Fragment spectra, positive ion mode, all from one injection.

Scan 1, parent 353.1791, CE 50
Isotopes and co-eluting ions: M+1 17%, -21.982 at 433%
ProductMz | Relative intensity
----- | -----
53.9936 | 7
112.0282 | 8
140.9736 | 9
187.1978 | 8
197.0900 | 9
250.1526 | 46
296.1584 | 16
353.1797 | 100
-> C14H26N4NaO5+; most likely C14H26N4O5 as [M+Na]+. No structure assigned. Confidence 0.95. Retention 6.6 min.
Annotated peaks: m/z 197.0900 C7H14N2NaO3+ | m/z 250.1526 C11H21N3NaO2+ | m/z 296.1584 C12H23N3NaO4+ (C2H3NO lost) | m/z 353.1797 C14H26N4NaO5+ (precursor)
Ranked candidates for C14H26N4O5 [M+Na]+: CC(C)C(N)C(=O)NCC(=O)NC(C(=O)NCC(=O)O)C(C)C (in silico): 0.13 | CC(C)C(NC(=O)CN)C(=O)NC(C(=O)NCC(=O)O)C(C)C (in silico): 0.05 | none of these: 0.82

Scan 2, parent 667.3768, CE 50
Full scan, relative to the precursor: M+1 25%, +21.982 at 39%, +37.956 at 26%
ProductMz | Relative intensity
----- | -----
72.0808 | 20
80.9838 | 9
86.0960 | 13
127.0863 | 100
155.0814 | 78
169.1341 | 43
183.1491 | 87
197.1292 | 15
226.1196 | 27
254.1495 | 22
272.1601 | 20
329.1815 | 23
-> The ion is C30H51N8O9+. Confidence 0.94. Retention 6.1 min.
Annotated peaks: m/z 72.0808 C4H10N+ | m/z 86.0960 C5H12N+ | m/z 127.0863 C6H11N2O+ | m/z 155.0814 C7H11N2O2+ | m/z 169.1341 C9H17N2O+ | m/z 183.1491 C10H19N2O+ | m/z 197.1292 C10H17N2O2+ | m/z 226.1196 C12H18O4+• | m/z 254.1495 C12H20N3O3+ | m/z 272.1601 C12H22N3O4+ | m/z 329.1815 C14H25N4O5+

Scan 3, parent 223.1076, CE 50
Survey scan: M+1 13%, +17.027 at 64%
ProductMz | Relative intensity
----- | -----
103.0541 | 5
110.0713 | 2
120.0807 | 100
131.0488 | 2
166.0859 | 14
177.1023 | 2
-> The ion is C11H15N2O3+. Confidence 1.00. Retention 7.0 min.
Annotated peaks: m/z 103.0541 C8H7+ | m/z 120.0807 C8H10N+ | m/z 166.0859 C9H12NO2+ (C2H3NO lost)

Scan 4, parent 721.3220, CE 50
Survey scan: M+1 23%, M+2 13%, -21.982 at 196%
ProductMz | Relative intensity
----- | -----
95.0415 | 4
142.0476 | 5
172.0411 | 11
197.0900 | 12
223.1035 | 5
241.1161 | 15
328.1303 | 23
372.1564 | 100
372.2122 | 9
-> The ion is C28H54N6NaO10S2+. Class: Carboxylic acids and derivatives. Confidence 0.98. Retention 6.0 min.
Annotated peaks: m/z 142.0476 C4H9NNaO3+ | m/z 197.0900 C7H14N2NaO3+

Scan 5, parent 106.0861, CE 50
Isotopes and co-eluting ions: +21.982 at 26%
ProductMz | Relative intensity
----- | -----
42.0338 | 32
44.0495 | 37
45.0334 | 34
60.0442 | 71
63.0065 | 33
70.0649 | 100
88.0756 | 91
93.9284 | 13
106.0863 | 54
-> Tentative: Diethanolamine (C4H11NO2, [M+H]+), OCCNCCO, or a close isomer. Retention 7.0 min.
Annotated peaks: m/z 42.0338 C2H4N+ (C2H8O2 lost) | m/z 44.0495 C2H6N+ (C2H6O2 lost) | m/z 45.0334 C2H5O+ (C2H7NO lost) | m/z 70.0649 C4H8N+ (2 H2O lost) | m/z 88.0756 C4H10NO+ (H2O lost) | m/z 106.0863 C4H12NO2+ (precursor)

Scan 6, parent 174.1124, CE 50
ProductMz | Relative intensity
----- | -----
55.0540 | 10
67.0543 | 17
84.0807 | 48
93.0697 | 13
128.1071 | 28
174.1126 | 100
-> C8H16NO3+; most likely C8H15NO3 as [M+H]+. No structure assigned. Confidence 0.98. Retention 6.4 min.
Annotated peaks: m/z 55.0540 C4H7+ | m/z 67.0543 C5H7+ | m/z 84.0807 C5H10N+ (C3H6O3 lost) | m/z 93.0697 C7H9+ (CH7NO3 lost) | m/z 128.1071 C7H14NO+ (CH2O2 lost) | m/z 174.1126 C8H16NO3+ (precursor)
Ranked candidates for C8H15NO3 [M+H]+: 2-amino-8-oxooctanoic acid, NC(CCCCCC=O)C(=O)O: 0.07 | O=C(O)C(O)CC1CCCCN1 (in silico): 0.05 | none of these: 0.88

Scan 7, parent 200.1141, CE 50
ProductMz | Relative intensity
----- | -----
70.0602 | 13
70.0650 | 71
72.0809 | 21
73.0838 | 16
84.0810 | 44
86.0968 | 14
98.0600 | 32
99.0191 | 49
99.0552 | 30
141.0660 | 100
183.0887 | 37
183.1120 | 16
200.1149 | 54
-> C7H14N5O2+; most likely C7H13N5O2 as [M+H]+. No structure assigned. Confidence 0.88. Retention 6.9 min.
Annotated peaks: m/z 70.0650 C4H8N+ | m/z 72.0809 C4H10N+ | m/z 84.0810 C5H10N+ | m/z 86.0968 C5H12N+ | m/z 98.0600 C5H8NO+ | m/z 99.0191 C3H3N2O2+ | m/z 99.0552 C4H7N2O+ | m/z 141.0660 C6H9N2O2+ (CH5N3 lost) | m/z 183.1120 C7H13N5O+• | m/z 200.1149 C7H14N5O2+ (precursor)
Ranked candidates for C7H13N5O2 [M+H]+: 2-[3-(2,5-dioxoimidazolidin-4-yl)propyl]guanidine, NC(N)=NCCCC1NC(=O)NC1=O: 0.18 | 2-[(1S)-1-(2,5-dioxoimidazolidin-4-yl)propyl]guanidine, CCC(N=C(N)N)C1NC(=O)NC1=O: 0.07 | none of these: 0.75

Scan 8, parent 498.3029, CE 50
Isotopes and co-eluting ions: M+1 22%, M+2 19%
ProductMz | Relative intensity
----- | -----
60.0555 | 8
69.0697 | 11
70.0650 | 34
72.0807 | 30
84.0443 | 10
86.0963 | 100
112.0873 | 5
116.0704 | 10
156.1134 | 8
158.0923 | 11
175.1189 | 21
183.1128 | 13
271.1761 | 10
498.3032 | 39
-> Level 3: related to the [M+H]+ ion of Pyroglutamylisoleucylarginine, CCC(C)C(NC(=O)C1CCC(=O)N1)C(=O)NC(CCCN=C(N)N)C(=O)O, with +C5H9NO (+99.0684 Da). (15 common, 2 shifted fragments) That gives C22H39N7O6 ([M+H]+). The formula is firmer than the structure. Retention 6.1 min.
Annotated peaks: m/z 69.0697 C5H9+ | m/z 70.0650 C4H8N+ | m/z 72.0807 C4H10N+ | m/z 84.0443 C4H6NO+ | m/z 86.0963 C5H12N+ | m/z 112.0873 C5H10N3+ | m/z 116.0704 C5H10NO2+ | m/z 156.1134 C7H14N3O+ | m/z 158.0923 C6H12N3O2+ | m/z 175.1189 C6H15N4O2+ | m/z 183.1128 C9H15N2O2+ | m/z 271.1761 C12H23N4O3+ | m/z 498.3032 C22H40N7O6+ (precursor)

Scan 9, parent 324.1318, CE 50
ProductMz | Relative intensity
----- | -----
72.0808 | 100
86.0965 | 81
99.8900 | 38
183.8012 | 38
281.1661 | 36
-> The ion is C13H23KN3O4+. This ion alone may not settle the call. Confidence 0.92. Retention 6.3 min.
Annotated peaks: m/z 72.0808 C4H10N+ | m/z 86.0965 C5H12N+

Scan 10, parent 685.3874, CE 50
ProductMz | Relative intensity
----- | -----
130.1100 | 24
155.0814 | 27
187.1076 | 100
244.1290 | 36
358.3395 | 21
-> C30H53N8O10+; most likely C15H26N4O5 as [2M+H]+. No structure assigned. This ion alone may not settle the call. Confidence 0.90. Retention 6.9 min.
Annotated peaks: m/z 155.0814 C7H11N2O2+ | m/z 187.1076 C8H15N2O3+ | m/z 244.1290 C10H18N3O4+

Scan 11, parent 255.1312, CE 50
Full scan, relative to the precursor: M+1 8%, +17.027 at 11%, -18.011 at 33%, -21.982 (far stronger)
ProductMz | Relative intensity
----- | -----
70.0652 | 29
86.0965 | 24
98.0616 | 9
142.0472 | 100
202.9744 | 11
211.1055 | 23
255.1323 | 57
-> C10H20N2NaO4+; most likely C10H20N2O4 as [M+Na]+. No structure assigned. Class: Carboxylic acids and derivatives. Confidence 0.98. Retention 6.5 min.
Annotated peaks: m/z 70.0652 C4H8N+ | m/z 86.0965 C5H12N+ | m/z 142.0472 C4H9NNaO3+ | m/z 211.1055 C8H16N2NaO3+ (C2H4O lost) | m/z 255.1323 C10H20N2NaO4+ (precursor)

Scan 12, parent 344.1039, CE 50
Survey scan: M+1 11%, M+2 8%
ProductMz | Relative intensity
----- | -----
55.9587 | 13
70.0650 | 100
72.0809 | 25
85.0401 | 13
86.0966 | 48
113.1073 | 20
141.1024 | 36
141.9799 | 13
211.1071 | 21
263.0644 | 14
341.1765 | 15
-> C12H23KN3O4S+; most likely C12H23N3O4S as [M+K]+. No structure assigned. This ion alone may not settle the call. Confidence 0.90. Retention 6.1 min.
Annotated peaks: m/z 70.0650 C4H8N+ | m/z 72.0809 C4H10N+ | m/z 85.0401 C3H5N2O+ | m/z 86.0966 C5H12N+ | m/z 113.1073 C6H13N2+ | m/z 141.1024 C7H13N2O+ | m/z 211.1071 C10H15N2O3+

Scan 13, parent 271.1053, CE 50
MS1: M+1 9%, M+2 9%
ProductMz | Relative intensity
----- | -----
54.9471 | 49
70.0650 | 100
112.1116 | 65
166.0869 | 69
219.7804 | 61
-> C10H20KN2O4+; most likely C10H20N2O4 as [M+K]+. No structure assigned. Class: Carboxylic acids and derivatives. This ion alone may not settle the call. Confidence 0.93. Retention 6.4 min.
Annotated peaks: m/z 70.0650 C4H8N+ | m/z 112.1116 C7H14N+ | m/z 166.0869 C9H12NO2+

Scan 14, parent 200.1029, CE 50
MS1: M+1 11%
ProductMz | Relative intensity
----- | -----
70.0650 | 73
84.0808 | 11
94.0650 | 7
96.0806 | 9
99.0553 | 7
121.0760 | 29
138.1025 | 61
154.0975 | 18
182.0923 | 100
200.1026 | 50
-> C8H14N3O3+; most likely C8H13N3O3 as [M+H]+. No structure assigned. Confidence 0.75. Retention 6.3 min.
Annotated peaks: m/z 70.0650 C4H8N+ | m/z 84.0808 C5H10N+ | m/z 94.0650 C6H8N+ | m/z 96.0806 C6H10N+ | m/z 99.0553 C4H7N2O+ | m/z 121.0760 C7H9N2+ (CH5NO3 lost) | m/z 138.1025 C7H12N3+ (CH2O3 lost) | m/z 154.0975 C7H12N3O+ (CH2O2 lost) | m/z 182.0923 C8H12N3O2+ (H2O lost) | m/z 200.1026 C8H14N3O3+ (precursor)

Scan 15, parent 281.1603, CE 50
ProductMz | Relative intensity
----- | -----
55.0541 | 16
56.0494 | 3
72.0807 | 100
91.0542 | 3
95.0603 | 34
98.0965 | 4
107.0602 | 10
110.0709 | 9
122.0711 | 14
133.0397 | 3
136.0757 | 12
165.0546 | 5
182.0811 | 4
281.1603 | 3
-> The ion is C13H21N4O3+. This ion alone may not settle the call. Confidence 0.93. Retention 7.0 min.
Annotated peaks: m/z 55.0541 C4H7+ | m/z 72.0807 C4H10N+ | m/z 95.0603 C5H7N2+ | m/z 107.0602 C6H7N2+ | m/z 110.0709 C5H8N3+ | m/z 122.0711 C6H8N3+ | m/z 136.0757 C8H10NO+ | m/z 165.0546 C9H9O3+ | m/z 281.1603 C13H21N4O3+ (precursor)

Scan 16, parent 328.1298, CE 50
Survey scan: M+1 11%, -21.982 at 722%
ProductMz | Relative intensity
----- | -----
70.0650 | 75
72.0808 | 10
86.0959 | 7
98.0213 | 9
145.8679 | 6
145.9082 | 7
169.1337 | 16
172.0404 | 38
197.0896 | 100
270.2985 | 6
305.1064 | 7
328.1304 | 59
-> C12H23N3NaO4S+; most likely C12H23N3O4S as [M+Na]+. No structure assigned. Class: Carboxylic acids and derivatives. Confidence 0.97. Retention 6.1 min.
Annotated peaks: m/z 70.0650 C4H8N+ | m/z 72.0808 C4H10N+ | m/z 86.0959 C5H12N+ | m/z 98.0213 C2H5NNaO2+ | m/z 169.1337 C9H17N2O+ | m/z 172.0404 C5H11NNaO2S+ | m/z 197.0896 C7H14N2NaO3+ | m/z 328.1304 C12H23N3NaO4S+ (precursor)
Ranked candidates for C12H23N3O4S [M+Na]+: Gly-Val-Met, CSCCC(NC(=O)C(NC(=O)CN)C(C)C)C(=O)O: 0.14 | Val-Gly-Met, CSCCC(NC(=O)CNC(=O)C(N)C(C)C)C(=O)O: 0.03 | none of these: 0.83

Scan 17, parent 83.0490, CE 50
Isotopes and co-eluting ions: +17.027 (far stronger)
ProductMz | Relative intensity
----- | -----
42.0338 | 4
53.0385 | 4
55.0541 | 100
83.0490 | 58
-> The ion is C5H7O+. Confidence 1.00. Retention 6.6 min.
Annotated peaks: m/z 53.0385 C4H5+ (CH2O lost) | m/z 55.0541 C4H7+ (CO lost) | m/z 83.0490 C5H7O+ (precursor)

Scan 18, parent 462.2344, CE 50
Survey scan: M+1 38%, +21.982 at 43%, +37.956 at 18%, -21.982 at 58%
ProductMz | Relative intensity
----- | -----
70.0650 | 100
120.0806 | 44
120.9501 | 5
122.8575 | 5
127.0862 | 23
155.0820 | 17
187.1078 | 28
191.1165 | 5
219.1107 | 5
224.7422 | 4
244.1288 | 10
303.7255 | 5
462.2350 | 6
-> C22H32N5O6+; most likely C22H31N5O6 as [M+H]+. No structure assigned. Confidence 1.00. Retention 6.4 min.
Annotated peaks: m/z 70.0650 C4H8N+ | m/z 120.0806 C8H10N+ | m/z 127.0862 C6H11N2O+ | m/z 155.0820 C7H11N2O2+ | m/z 187.1078 C8H15N2O3+ | m/z 244.1288 C10H18N3O4+ | m/z 462.2350 C22H32N5O6+ (precursor)
Ranked candidates for C22H31N5O6 [M+H]+: CC(NC(=O)C1CCCN1C(=O)CNC(=O)C(C)NC(=O)C(N)Cc1ccccc1)C(=O)O (in silico): 0.14 | CC(N)C(=O)NC(Cc1ccccc1)C(=O)NCC(=O)N1CCCC1C(=O)NC(C)C(=O)O (in silico): 0.07 | none of these: 0.79

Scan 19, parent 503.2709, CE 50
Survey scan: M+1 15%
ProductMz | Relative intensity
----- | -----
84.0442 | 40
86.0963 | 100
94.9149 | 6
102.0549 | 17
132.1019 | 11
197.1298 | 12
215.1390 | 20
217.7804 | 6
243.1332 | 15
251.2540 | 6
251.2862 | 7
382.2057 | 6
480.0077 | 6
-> C22H39N4O9+; most likely C22H38N4O9 as [M+H]+. No structure assigned. Confidence 0.98. Retention 7.0 min.
Annotated peaks: m/z 84.0442 C4H6NO+ | m/z 86.0963 C5H12N+ | m/z 102.0549 C4H8NO2+ | m/z 132.1019 C6H14NO2+ | m/z 215.1390 C10H19N2O3+ | m/z 243.1332 C11H19N2O4+

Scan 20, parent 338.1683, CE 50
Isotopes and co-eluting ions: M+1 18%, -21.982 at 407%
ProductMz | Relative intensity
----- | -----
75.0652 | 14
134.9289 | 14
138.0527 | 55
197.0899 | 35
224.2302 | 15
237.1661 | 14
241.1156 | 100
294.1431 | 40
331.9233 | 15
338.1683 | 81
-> C14H25N3NaO5+; most likely C14H25N3O5 as [M+Na]+. No structure assigned. Confidence 0.97. Retention 6.5 min.
Annotated peaks: m/z 138.0527 C5H9NNaO2+ | m/z 197.0899 C7H14N2NaO3+ | m/z 241.1156 C9H18N2NaO4+ (C5H7NO lost) | m/z 294.1431 C12H21N3NaO4+ (C2H4O lost) | m/z 338.1683 C14H25N3NaO5+ (precursor)
Ranked candidates for C14H25N3O5 [M+Na]+: Thr-Val-Pro, CC(C)C(NC(=O)C(N)C(C)O)C(=O)N1CCCC1C(=O)O: 0.49 | none of these: 0.51

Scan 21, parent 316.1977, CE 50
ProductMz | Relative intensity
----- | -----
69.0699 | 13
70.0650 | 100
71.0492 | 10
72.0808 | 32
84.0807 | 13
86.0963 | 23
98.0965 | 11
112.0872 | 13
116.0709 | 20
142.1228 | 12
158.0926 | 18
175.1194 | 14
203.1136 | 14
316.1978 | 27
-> C13H26N5O4+; most likely C13H25N5O4 as [M+H]+. No structure assigned. Confidence 0.92. Retention 6.1 min.
Annotated peaks: m/z 69.0699 C5H9+ | m/z 70.0650 C4H8N+ | m/z 71.0492 C4H7O+ | m/z 72.0808 C4H10N+ | m/z 84.0807 C5H10N+ | m/z 86.0963 C5H12N+ | m/z 98.0965 C6H12N+ | m/z 112.0872 C5H10N3+ | m/z 116.0709 C5H10NO2+ | m/z 142.1228 C8H16NO+ | m/z 158.0926 C6H12N3O2+ | m/z 175.1194 C6H15N4O2+ | m/z 203.1136 C7H15N4O3+ | m/z 316.1978 C13H26N5O4+ (precursor)

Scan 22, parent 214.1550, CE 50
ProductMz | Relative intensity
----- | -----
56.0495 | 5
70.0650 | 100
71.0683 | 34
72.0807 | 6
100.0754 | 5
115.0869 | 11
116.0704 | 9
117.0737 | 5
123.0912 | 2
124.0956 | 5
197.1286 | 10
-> The ion is C10H20N3O2+. Confidence 1.00. Retention 6.6 min.
Annotated peaks: m/z 56.0495 C3H6N+ | m/z 70.0650 C4H8N+ | m/z 72.0807 C4H10N+ | m/z 100.0754 C5H10NO+ | m/z 115.0869 C5H11N2O+ (C5H9NO lost) | m/z 116.0704 C5H10NO2+ (C5H10N2 lost) | m/z 197.1286 C10H17N2O2+ (NH3 lost)

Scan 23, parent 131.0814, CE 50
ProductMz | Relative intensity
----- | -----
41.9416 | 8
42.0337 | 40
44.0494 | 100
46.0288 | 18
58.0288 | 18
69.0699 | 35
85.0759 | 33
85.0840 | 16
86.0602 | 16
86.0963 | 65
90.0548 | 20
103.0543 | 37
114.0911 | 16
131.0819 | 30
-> C5H11N2O2+; most likely C5H10N2O2 as [M+H]+. No structure assigned. Confidence 0.94. Retention 6.8 min.
Annotated peaks: m/z 42.0337 C2H4N+ (C3H7NO2 lost) | m/z 44.0494 C2H6N+ (C3H5NO2 lost) | m/z 46.0288 CH4NO+ (C4H7NO lost) | m/z 58.0288 C2H4NO+ (C3H7NO lost) | m/z 85.0759 C4H9N2+ (CH2O2 lost) | m/z 86.0602 C4H8NO+ (CH3NO lost) | m/z 90.0548 C3H8NO2+ (C2H3N lost) | m/z 131.0819 C5H11N2O2+ (precursor)

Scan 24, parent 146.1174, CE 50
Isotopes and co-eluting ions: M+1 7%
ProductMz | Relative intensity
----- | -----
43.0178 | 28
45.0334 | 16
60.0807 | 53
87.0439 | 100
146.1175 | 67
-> The ion is C7H16NO2+. Confidence 1.00. Retention 6.0 min.
Annotated peaks: m/z 43.0178 C2H3O+ | m/z 45.0334 C2H5O+ | m/z 60.0807 C3H10N+ (C4H6O2 lost) | m/z 87.0439 C4H7O2+ (C3H9N lost) | m/z 146.1175 C7H16NO2+ (precursor)

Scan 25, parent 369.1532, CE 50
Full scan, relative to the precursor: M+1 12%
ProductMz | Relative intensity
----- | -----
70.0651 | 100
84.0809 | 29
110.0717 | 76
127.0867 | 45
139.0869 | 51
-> C14H26KN4O5+; most likely C14H26N4O5 as [M+K]+. No structure assigned. This ion alone may not settle the call. Confidence 0.93. Retention 6.6 min.
Annotated peaks: m/z 70.0651 C4H8N+ | m/z 84.0809 C5H10N+ | m/z 110.0717 C5H8N3+ | m/z 127.0867 C6H11N2O+ | m/z 139.0869 C7H11N2O+

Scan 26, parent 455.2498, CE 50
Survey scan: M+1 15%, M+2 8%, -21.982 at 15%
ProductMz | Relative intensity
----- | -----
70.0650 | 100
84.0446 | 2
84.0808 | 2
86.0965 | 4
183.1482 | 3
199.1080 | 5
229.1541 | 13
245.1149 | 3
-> The ion is C21H35N4O7+. Confidence 1.00. Retention 6.6 min.
Annotated peaks: m/z 70.0650 C4H8N+ | m/z 199.1080 C9H15N2O3+ | m/z 229.1541 C11H21N2O3+

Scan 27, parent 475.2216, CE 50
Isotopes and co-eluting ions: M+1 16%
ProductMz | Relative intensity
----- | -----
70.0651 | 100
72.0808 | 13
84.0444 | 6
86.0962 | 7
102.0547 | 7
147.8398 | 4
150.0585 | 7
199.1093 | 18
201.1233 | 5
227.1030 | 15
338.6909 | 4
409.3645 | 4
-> C20H35N4O7S+; most likely C20H34N4O7S as [M+H]+. No structure assigned. Confidence 0.98. Retention 6.7 min.
Annotated peaks: m/z 70.0651 C4H8N+ | m/z 72.0808 C4H10N+ | m/z 84.0444 C4H6NO+ | m/z 86.0962 C5H12N+ | m/z 102.0547 C4H8NO2+ | m/z 150.0585 C5H12NO2S+ | m/z 201.1233 C9H17N2O3+ | m/z 227.1030 C10H15N2O4+
Ranked candidates for C20H34N4O7S [M+H]+: CSCCC(NC(=O)C(NC(=O)C(CCC(=O)O)NC(=O)C1CCCN1)C(C)C)C(=O)O (in silico): 0.21 | none of these: 0.79

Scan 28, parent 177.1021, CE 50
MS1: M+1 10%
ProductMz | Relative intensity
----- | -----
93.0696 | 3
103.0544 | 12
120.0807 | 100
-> The ion is C10H13N2O+. May be an in-source fragment. Confidence 1.00. Retention 7.1 min.
Annotated peaks: m/z 103.0544 C8H7+ (C2H6N2O lost) | m/z 120.0807 C8H10N+ (C2H3NO lost)

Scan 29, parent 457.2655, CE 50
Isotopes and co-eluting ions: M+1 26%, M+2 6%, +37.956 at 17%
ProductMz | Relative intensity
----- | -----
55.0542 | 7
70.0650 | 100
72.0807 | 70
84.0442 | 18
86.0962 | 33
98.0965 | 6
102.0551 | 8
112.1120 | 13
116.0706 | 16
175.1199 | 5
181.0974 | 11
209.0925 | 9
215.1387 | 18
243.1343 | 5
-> The ion is C21H37N4O7+. Confidence 0.98. Retention 6.2 min.
Annotated peaks: m/z 55.0542 C4H7+ | m/z 70.0650 C4H8N+ | m/z 72.0807 C4H10N+ | m/z 84.0442 C4H6NO+ | m/z 86.0962 C5H12N+ | m/z 98.0965 C6H12N+ | m/z 102.0551 C4H8NO2+ | m/z 112.1120 C7H14N+ | m/z 116.0706 C5H10NO2+ | m/z 181.0974 C9H13N2O2+ | m/z 209.0925 C10H13N2O3+ | m/z 215.1387 C10H19N2O3+ | m/z 243.1343 C11H19N2O4+

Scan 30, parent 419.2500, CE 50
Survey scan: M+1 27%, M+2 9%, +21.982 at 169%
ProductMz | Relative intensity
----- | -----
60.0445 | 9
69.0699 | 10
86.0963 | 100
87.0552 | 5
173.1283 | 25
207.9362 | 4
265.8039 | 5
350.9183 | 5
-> C18H35N4O7+; most likely C18H34N4O7 as [M+H]+. No structure assigned. Confidence 0.94. Retention 6.5 min.
Annotated peaks: m/z 60.0445 C2H6NO+ | m/z 69.0699 C5H9+ | m/z 86.0963 C5H12N+ | m/z 87.0552 C3H7N2O+ | m/z 173.1283 C8H17N2O2+

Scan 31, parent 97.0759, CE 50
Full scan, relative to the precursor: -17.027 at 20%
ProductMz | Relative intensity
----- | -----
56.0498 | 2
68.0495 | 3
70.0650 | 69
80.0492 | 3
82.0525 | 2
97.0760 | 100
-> The ion is C5H9N2+. Confidence 1.00. Retention 6.5 min.
Annotated peaks: m/z 68.0495 C4H6N+ (CH3N lost) | m/z 70.0650 C4H8N+ (HCN lost) | m/z 80.0492 C5H6N+ (NH3 lost) | m/z 97.0760 C5H9N2+ (precursor)

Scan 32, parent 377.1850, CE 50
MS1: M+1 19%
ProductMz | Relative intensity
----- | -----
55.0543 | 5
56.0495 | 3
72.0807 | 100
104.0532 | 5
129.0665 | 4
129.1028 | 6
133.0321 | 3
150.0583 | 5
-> C15H29N4O5S+; most likely C15H28N4O5S as [M+H]+. No structure assigned. Confidence 0.99. Retention 5.8 min.
Annotated peaks: m/z 55.0543 C4H7+ | m/z 72.0807 C4H10N+ | m/z 104.0532 C4H10NS+ | m/z 129.0665 C5H9N2O2+ | m/z 129.1028 C6H13N2O+ | m/z 150.0583 C5H12NO2S+

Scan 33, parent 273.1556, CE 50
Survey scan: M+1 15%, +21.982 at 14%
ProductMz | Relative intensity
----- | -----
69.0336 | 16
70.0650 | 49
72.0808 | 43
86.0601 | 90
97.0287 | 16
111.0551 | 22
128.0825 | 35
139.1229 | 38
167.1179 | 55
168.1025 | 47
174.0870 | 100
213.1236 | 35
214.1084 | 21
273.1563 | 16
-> C11H21N4O4+; most likely C11H20N4O4 as [M+H]+. No structure assigned. Confidence 0.98. Retention 6.0 min.
Annotated peaks: m/z 69.0336 C4H5O+ | m/z 70.0650 C4H8N+ | m/z 72.0808 C4H10N+ | m/z 86.0601 C4H8NO+ | m/z 97.0287 C5H5O2+ | m/z 111.0551 C5H7N2O+ | m/z 128.0825 C5H10N3O+ | m/z 139.1229 C8H15N2+ | m/z 167.1179 C9H15N2O+ | m/z 168.1025 C9H14NO2+ | m/z 174.0870 C6H12N3O3+ (C5H9NO lost) | m/z 213.1236 C10H17N2O3+ (CH4N2O lost) | m/z 273.1563 C11H21N4O4+ (precursor)

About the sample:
Source: Escherichia coli
Mass spectrometer: Thermo Orbitrap Exploris 240
Strain: clinical isolate
Material: culture supernatant
Dose: 4x MIC
Time: 4 h
Dataset: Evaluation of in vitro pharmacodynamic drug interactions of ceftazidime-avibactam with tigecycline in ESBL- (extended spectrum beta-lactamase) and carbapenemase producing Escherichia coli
